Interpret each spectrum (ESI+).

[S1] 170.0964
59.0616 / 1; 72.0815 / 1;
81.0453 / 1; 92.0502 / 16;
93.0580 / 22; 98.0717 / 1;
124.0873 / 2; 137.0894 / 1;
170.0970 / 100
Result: Ion formula C12H12N+; adduct and structure open. Confidence 1.00. Observed at 3.8 min.
Assigned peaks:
- m/z 92.0502 C6H6N+
- m/z 93.0580 C6H7N+•
- m/z 170.0970 C12H12N+ precursor

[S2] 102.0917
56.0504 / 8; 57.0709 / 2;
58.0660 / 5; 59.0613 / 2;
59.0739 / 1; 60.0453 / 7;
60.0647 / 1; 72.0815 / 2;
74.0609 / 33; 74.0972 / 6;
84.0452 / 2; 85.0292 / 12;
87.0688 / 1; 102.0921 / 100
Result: Ion formula C5H12NO+; adduct and structure open. Confidence 1.00. Observed at 3.8 min.
Assigned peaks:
- m/z 56.0504 C3H6N+
- m/z 57.0709 C4H9+
- m/z 58.0660 C3H8N+
- m/z 60.0453 C2H6NO+
- m/z 72.0815 C4H10N+
- m/z 74.0609 C3H8NO+
- m/z 74.0972 C4H12N+
- m/z 102.0921 C5H12NO+ precursor

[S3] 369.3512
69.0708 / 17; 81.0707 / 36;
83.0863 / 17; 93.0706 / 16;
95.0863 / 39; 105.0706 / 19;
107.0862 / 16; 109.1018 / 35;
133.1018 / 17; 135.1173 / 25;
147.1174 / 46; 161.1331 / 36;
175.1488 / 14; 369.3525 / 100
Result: Ion formula C27H45+; adduct and structure open. Confidence 1.00. Observed at 3.8 min.
Assigned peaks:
- m/z 69.0708 C5H9+
- m/z 81.0707 C6H9+
- m/z 83.0863 C6H11+
- m/z 93.0706 C7H9+
- m/z 95.0863 C7H11+
- m/z 105.0706 C8H9+
- m/z 107.0862 C8H11+
- m/z 109.1018 C8H13+
- m/z 133.1018 C10H13+
- m/z 135.1173 C10H15+
- m/z 147.1174 C11H15+
- m/z 161.1331 C12H17+
- m/z 175.1488 C13H19+
- m/z 369.3525 C27H45+ precursor

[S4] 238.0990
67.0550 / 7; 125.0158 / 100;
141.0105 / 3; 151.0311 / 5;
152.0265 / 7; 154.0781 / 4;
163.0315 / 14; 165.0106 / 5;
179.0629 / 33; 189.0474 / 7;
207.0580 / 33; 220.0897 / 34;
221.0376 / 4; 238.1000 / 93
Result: [M+H]+ of Ketamine (C13H16ClNO); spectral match. C1(NC)(c2ccccc2Cl)CCCCC1=O. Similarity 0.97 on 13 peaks. Observed at 3.8 min.
Assigned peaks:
- m/z 67.0550 C5H7+
- m/z 125.0158 C7H6Cl+ chlorobenzyl
- m/z 141.0105 C7H6ClO+
- m/z 151.0311 C9H8Cl+
- m/z 152.0265 C8H7ClN+
- m/z 163.0315 C10H8Cl+
- m/z 165.0106 C9H6ClO+
- m/z 179.0629 C11H12Cl+
- m/z 189.0474 C12H10Cl+
- m/z 207.0580 C12H12ClO+
- m/z 220.0897 C13H15ClN+
- m/z 238.1000 C13H17ClNO+ precursor

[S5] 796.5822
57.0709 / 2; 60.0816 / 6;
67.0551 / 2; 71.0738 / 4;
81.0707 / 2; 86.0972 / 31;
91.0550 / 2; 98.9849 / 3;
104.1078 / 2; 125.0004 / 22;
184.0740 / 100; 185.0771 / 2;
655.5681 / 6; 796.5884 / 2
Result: Ion formula C45H83NO8P+; adduct and structure open. Class: Glycerophospholipids. Confidence 0.94. Observed at 3.8 min.
Assigned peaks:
- m/z 60.0816 C3H10N+
- m/z 86.0972 C5H12N+
- m/z 125.0004 C2H6O4P+
- m/z 184.0740 C5H15NO4P+
- m/z 655.5681 C43H75O4+
- m/z 796.5884 C45H83NO8P+ precursor

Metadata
Organism or sample type: Mus musculus
Acquired on: Q Exactive Plus
Preparation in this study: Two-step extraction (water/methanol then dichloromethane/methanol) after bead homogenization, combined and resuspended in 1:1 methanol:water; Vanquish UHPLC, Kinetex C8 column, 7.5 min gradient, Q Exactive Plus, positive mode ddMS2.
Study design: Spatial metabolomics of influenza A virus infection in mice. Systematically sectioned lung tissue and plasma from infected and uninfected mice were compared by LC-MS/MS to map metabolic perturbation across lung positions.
Health: influenza
Treatment: influenza A virus infection
Latitude and longitude as deposited: 35.19 N, 97.44 W
Extract: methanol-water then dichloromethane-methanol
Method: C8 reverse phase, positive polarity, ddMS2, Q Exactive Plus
Material: plasma
Project: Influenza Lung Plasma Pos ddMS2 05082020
